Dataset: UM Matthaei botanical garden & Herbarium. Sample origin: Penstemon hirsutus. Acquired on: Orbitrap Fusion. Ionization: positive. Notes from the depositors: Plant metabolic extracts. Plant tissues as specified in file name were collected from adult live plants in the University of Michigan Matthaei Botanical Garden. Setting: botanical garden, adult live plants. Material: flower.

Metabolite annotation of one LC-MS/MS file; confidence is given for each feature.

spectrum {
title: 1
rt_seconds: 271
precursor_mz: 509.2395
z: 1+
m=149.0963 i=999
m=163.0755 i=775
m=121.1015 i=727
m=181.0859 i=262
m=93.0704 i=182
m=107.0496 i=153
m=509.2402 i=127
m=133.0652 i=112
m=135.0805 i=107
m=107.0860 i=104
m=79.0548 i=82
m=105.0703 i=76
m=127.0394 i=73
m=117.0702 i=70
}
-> Ion formula C26H37O10+; adduct and structure open. Estimated probability 0.99.
Assigned peaks: 509.2402 precursor; 181.0859 C10H13O3+; 163.0755 C10H11O2+; 149.0963 C10H13O+; 135.0805 C9H11O+; 133.0652 C9H9O+; 127.0394 C6H7O3+; 121.1015 C9H13+; 117.0702 C9H9+; 107.0860 C8H11+; 107.0496 C7H7O+; 105.0703 C8H9+; 93.0704 C7H9+; 79.0548 C6H7+

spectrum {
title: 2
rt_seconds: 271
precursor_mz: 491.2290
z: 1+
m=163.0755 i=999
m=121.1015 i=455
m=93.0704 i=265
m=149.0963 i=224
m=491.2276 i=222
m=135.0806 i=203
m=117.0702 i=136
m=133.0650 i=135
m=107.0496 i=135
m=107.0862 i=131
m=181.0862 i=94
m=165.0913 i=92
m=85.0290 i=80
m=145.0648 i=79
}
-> Ion formula C26H35O9+; adduct and structure open. Estimated probability 0.91.
Assigned peaks: 491.2276 precursor; 181.0862 C10H13O3+; 165.0913 C10H13O2+; 163.0755 C10H11O2+; 149.0963 C10H13O+; 145.0648 C10H9O+; 135.0806 C9H11O+; 133.0650 C9H9O+; 121.1015 C9H13+; 117.0702 C9H9+; 107.0862 C8H11+; 107.0496 C7H7O+; 93.0704 C7H9+; 85.0290 C4H5O2+

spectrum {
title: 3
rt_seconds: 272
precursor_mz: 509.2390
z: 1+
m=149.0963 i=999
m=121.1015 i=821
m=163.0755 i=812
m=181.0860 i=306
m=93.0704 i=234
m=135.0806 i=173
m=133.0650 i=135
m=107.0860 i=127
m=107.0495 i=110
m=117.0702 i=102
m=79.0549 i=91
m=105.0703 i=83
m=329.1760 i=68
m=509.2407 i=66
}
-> Ion formula C26H37O10+; adduct and structure open. Estimated probability 0.99.
Assigned peaks: 509.2407 precursor; 329.1760 C20H25O4+; 181.0860 C10H13O3+; 163.0755 C10H11O2+; 149.0963 C10H13O+; 135.0806 C9H11O+; 133.0650 C9H9O+; 121.1015 C9H13+; 117.0702 C9H9+; 107.0860 C8H11+; 107.0495 C7H7O+; 105.0703 C8H9+; 93.0704 C7H9+; 79.0549 C6H7+

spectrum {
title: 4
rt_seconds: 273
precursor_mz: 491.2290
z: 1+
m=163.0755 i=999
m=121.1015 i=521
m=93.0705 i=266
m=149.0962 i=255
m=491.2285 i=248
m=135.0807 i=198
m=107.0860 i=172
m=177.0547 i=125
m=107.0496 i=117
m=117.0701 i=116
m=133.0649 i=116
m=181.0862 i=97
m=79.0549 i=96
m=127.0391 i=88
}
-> Ion formula C26H35O9+; adduct and structure open. Estimated probability 0.91.
Assigned peaks: 491.2285 precursor; 181.0862 C10H13O3+; 177.0547 C10H9O3+; 163.0755 C10H11O2+; 149.0962 C10H13O+; 135.0807 C9H11O+; 133.0649 C9H9O+; 127.0391 C6H7O3+; 121.1015 C9H13+; 117.0701 C9H9+; 107.0860 C8H11+; 107.0496 C7H7O+; 93.0705 C7H9+; 79.0549 C6H7+

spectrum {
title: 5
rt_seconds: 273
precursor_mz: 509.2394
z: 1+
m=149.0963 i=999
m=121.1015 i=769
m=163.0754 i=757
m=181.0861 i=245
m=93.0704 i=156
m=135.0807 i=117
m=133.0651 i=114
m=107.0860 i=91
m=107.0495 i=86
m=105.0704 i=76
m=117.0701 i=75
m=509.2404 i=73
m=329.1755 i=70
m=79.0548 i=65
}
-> Ion formula C26H37O10+; adduct and structure open. Estimated probability 0.99.
Assigned peaks: 509.2404 precursor; 329.1755 C20H25O4+; 181.0861 C10H13O3+; 163.0754 C10H11O2+; 149.0963 C10H13O+; 135.0807 C9H11O+; 133.0651 C9H9O+; 121.1015 C9H13+; 117.0701 C9H9+; 107.0860 C8H11+; 107.0495 C7H7O+; 105.0704 C8H9+; 93.0704 C7H9+; 79.0548 C6H7+

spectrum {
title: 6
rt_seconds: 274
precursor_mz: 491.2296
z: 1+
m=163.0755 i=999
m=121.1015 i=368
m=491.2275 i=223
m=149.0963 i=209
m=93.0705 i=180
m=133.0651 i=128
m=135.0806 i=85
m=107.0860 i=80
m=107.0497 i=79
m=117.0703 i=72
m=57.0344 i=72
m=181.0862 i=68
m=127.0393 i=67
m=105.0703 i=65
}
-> Ion formula C26H35O9+; adduct and structure open. Estimated probability 0.91.
Assigned peaks: 491.2275 precursor; 181.0862 C10H13O3+; 163.0755 C10H11O2+; 149.0963 C10H13O+; 135.0806 C9H11O+; 133.0651 C9H9O+; 127.0393 C6H7O3+; 121.1015 C9H13+; 117.0703 C9H9+; 107.0860 C8H11+; 107.0497 C7H7O+; 105.0703 C8H9+; 93.0705 C7H9+; 57.0344 C3H5O+

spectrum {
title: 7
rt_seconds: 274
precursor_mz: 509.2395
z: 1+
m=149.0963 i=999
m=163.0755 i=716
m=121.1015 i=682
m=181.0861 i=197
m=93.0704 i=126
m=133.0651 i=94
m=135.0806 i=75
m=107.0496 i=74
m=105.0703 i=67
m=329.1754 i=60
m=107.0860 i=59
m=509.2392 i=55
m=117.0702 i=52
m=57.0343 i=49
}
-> Ion formula C26H37O10+; adduct and structure open. Estimated probability 0.99.
Assigned peaks: 509.2392 precursor; 329.1754 C20H25O4+; 181.0861 C10H13O3+; 163.0755 C10H11O2+; 149.0963 C10H13O+; 135.0806 C9H11O+; 133.0651 C9H9O+; 121.1015 C9H13+; 117.0702 C9H9+; 107.0860 C8H11+; 107.0496 C7H7O+; 105.0703 C8H9+; 93.0704 C7H9+; 57.0343 C3H5O+

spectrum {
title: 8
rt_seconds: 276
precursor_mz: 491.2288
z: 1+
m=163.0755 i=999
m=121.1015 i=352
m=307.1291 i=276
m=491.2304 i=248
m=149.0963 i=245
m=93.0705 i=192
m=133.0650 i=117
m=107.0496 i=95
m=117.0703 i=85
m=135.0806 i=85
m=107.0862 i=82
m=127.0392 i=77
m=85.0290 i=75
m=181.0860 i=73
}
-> Ion formula C26H35O9+; adduct and structure open. Estimated probability 0.91.
Assigned peaks: 491.2304 precursor; 181.0860 C10H13O3+; 163.0755 C10H11O2+; 149.0963 C10H13O+; 135.0806 C9H11O+; 133.0650 C9H9O+; 127.0392 C6H7O3+; 121.1015 C9H13+; 117.0703 C9H9+; 107.0862 C8H11+; 107.0496 C7H7O+; 93.0705 C7H9+; 85.0290 C4H5O2+

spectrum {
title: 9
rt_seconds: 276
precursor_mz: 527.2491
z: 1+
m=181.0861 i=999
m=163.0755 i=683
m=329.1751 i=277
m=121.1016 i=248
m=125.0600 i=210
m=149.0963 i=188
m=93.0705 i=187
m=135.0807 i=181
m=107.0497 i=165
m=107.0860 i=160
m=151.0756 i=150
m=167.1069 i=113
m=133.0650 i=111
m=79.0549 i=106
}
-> C26H39O11+; most likely C26H38O11 as [M+H]+. No structure assigned. Estimated probability 0.71.
Assigned peaks: 329.1751 C20H25O4+; 181.0861 C10H13O3+; 167.1069 C10H15O2+; 163.0755 C10H11O2+; 151.0756 C9H11O2+; 149.0963 C10H13O+; 135.0807 C9H11O+; 133.0650 C9H9O+; 125.0600 C7H9O2+; 121.1016 C9H13+; 107.0860 C8H11+; 107.0497 C7H7O+; 93.0705 C7H9+; 79.0549 C6H7+

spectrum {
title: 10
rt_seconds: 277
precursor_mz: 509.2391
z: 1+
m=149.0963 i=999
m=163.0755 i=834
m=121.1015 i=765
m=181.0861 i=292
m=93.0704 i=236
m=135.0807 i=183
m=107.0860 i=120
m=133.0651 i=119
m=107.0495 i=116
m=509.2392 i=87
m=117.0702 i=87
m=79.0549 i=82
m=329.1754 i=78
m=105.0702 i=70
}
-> Ion formula C26H37O10+; adduct and structure open. Estimated probability 0.99.
Assigned peaks: 509.2392 precursor; 329.1754 C20H25O4+; 181.0861 C10H13O3+; 163.0755 C10H11O2+; 149.0963 C10H13O+; 135.0807 C9H11O+; 133.0651 C9H9O+; 121.1015 C9H13+; 117.0702 C9H9+; 107.0860 C8H11+; 107.0495 C7H7O+; 105.0702 C8H9+; 93.0704 C7H9+; 79.0549 C6H7+

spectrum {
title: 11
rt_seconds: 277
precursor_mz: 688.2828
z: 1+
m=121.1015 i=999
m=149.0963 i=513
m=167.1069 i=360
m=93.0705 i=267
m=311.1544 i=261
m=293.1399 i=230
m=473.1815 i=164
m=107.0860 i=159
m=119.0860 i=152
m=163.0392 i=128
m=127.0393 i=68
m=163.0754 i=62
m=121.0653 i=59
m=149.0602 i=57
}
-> C31H46NO16+; most likely C31H42O16 as [M+NH4]+. No structure assigned. Estimated probability 0.97.
Assigned peaks: 293.1399 C16H21O5+; 167.1069 C10H15O2+; 163.0754 C10H11O2+; 163.0392 C9H7O3+; 149.0963 C10H13O+; 149.0602 C9H9O2+; 127.0393 C6H7O3+; 121.1015 C9H13+; 121.0653 C8H9O+; 119.0860 C9H11+; 107.0860 C8H11+; 93.0705 C7H9+

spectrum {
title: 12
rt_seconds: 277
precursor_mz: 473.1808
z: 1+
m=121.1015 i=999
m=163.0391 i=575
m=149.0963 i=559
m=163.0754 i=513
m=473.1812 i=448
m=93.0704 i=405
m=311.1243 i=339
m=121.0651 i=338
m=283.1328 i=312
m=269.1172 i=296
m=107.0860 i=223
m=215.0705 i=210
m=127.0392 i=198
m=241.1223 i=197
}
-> Ion formula C25H29O9+; adduct and structure open. Estimated probability 0.91.
Assigned peaks: 473.1812 precursor; 283.1328 C18H19O3+; 269.1172 C17H17O3+; 241.1223 C16H17O2+; 215.0705 C13H11O3+; 163.0754 C10H11O2+; 163.0391 C9H7O3+; 149.0963 C10H13O+; 127.0392 C6H7O3+; 121.1015 C9H13+; 121.0651 C8H9O+; 107.0860 C8H11+; 93.0704 C7H9+

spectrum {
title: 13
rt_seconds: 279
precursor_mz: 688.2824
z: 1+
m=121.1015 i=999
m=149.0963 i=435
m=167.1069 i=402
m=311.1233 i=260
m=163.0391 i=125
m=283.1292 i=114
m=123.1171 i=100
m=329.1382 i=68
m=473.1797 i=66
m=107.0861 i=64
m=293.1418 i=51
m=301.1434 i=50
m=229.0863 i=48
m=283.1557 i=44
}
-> Ion formula C31H46NO16+; adduct and structure open. Estimated probability 0.98.
Assigned peaks: 329.1382 C19H21O5+; 301.1434 C18H21O4+; 283.1557 C15H23O5+; 229.0863 C14H13O3+; 167.1069 C10H15O2+; 163.0391 C9H7O3+; 149.0963 C10H13O+; 123.1171 C9H15+; 121.1015 C9H13+; 107.0861 C8H11+

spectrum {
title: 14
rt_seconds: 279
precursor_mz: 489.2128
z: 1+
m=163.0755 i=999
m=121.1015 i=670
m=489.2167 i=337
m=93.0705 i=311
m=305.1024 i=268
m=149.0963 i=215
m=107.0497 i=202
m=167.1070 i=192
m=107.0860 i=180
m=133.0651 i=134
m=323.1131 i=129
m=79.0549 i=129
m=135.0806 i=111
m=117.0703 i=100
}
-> Ion formula C26H33O9+; adduct and structure open. Estimated probability 0.94.
Assigned peaks: 489.2167 precursor; 323.1131 C16H19O7+; 305.1024 C16H17O6+; 167.1070 C10H15O2+; 163.0755 C10H11O2+; 149.0963 C10H13O+; 135.0806 C9H11O+; 133.0651 C9H9O+; 121.1015 C9H13+; 117.0703 C9H9+; 107.0860 C8H11+; 107.0497 C7H7O+; 93.0705 C7H9+; 79.0549 C6H7+

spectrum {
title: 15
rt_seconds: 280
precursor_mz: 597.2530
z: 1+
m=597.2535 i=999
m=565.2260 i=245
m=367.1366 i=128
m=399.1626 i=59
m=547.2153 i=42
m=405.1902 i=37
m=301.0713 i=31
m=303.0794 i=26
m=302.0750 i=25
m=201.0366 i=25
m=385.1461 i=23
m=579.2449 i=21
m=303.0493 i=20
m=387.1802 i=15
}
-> C27H42NaO13+; most likely C27H42O13 as [M+Na]+. No structure assigned. Estimated probability 0.94.
Assigned peaks: 597.2535 precursor; 579.2449 C27H40NaO12+ loss of H2O; 565.2260 C26H38NaO12+ loss of CH4O; 399.1626 C17H28NaO9+; 387.1802 C20H28NaO6+; 385.1461 C16H26NaO9+; 367.1366 C16H24NaO8+; 301.0713 C16H13O6+; 201.0366 C6H10NaO6+

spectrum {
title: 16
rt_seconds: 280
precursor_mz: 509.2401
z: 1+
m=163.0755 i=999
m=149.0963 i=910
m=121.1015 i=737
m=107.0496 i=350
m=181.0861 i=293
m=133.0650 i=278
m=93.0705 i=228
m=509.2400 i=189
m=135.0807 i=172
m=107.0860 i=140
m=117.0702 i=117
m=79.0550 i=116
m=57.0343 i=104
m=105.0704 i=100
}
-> Ion formula C26H37O10+; adduct and structure open. Estimated probability 0.99.
Assigned peaks: 509.2400 precursor; 181.0861 C10H13O3+; 163.0755 C10H11O2+; 149.0963 C10H13O+; 135.0807 C9H11O+; 133.0650 C9H9O+; 121.1015 C9H13+; 117.0702 C9H9+; 107.0860 C8H11+; 107.0496 C7H7O+; 105.0704 C8H9+; 93.0705 C7H9+; 79.0550 C6H7+; 57.0343 C3H5O+

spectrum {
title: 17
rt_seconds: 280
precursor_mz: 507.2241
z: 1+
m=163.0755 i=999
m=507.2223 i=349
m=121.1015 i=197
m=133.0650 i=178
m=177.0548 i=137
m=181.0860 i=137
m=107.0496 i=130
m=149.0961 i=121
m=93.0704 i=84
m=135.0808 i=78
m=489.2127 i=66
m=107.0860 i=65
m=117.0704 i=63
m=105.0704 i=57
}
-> Ion formula C26H35O10+; adduct and structure open. Estimated probability 0.96.
Assigned peaks: 507.2223 precursor; 489.2127 C26H33O9+ loss of H2O; 181.0860 C10H13O3+; 177.0548 C10H9O3+; 163.0755 C10H11O2+; 149.0961 C10H13O+; 135.0808 C9H11O+; 133.0650 C9H9O+; 121.1015 C9H13+; 117.0704 C9H9+; 107.0860 C8H11+; 107.0496 C7H7O+; 105.0704 C8H9+; 93.0704 C7H9+

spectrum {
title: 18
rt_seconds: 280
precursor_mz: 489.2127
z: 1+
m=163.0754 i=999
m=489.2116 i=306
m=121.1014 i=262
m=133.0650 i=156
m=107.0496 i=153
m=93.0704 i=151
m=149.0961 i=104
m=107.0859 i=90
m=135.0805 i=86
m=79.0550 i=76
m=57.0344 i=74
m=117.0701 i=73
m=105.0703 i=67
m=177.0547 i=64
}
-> Ion formula C26H33O9+; adduct and structure open. Estimated probability 0.94.
Assigned peaks: 489.2116 precursor; 177.0547 C10H9O3+; 163.0754 C10H11O2+; 149.0961 C10H13O+; 135.0805 C9H11O+; 133.0650 C9H9O+; 121.1014 C9H13+; 117.0701 C9H9+; 107.0859 C8H11+; 107.0496 C7H7O+; 105.0703 C8H9+; 93.0704 C7H9+; 79.0550 C6H7+; 57.0344 C3H5O+

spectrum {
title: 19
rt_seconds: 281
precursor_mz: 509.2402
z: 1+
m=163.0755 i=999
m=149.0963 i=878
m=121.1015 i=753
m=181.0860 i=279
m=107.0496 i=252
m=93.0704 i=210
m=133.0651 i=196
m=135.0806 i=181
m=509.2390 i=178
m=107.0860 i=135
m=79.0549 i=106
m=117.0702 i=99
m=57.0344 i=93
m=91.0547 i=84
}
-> Ion formula C26H37O10+; adduct and structure open. Estimated probability 0.99.
Assigned peaks: 509.2390 precursor; 181.0860 C10H13O3+; 163.0755 C10H11O2+; 149.0963 C10H13O+; 135.0806 C9H11O+; 133.0651 C9H9O+; 121.1015 C9H13+; 117.0702 C9H9+; 107.0860 C8H11+; 107.0496 C7H7O+; 93.0704 C7H9+; 91.0547 C7H7+; 79.0549 C6H7+; 57.0344 C3H5O+

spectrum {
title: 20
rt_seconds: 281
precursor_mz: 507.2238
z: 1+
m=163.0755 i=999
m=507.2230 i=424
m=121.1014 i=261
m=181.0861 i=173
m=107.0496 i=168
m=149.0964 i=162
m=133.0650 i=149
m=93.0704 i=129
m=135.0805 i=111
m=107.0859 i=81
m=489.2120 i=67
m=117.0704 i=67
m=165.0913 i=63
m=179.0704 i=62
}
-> Ion formula C26H35O10+; adduct and structure open. Estimated probability 0.96.
Assigned peaks: 507.2230 precursor; 489.2120 C26H33O9+ loss of H2O; 181.0861 C10H13O3+; 179.0704 C10H11O3+; 165.0913 C10H13O2+; 163.0755 C10H11O2+; 149.0964 C10H13O+; 135.0805 C9H11O+; 133.0650 C9H9O+; 121.1014 C9H13+; 117.0704 C9H9+; 107.0859 C8H11+; 107.0496 C7H7O+; 93.0704 C7H9+
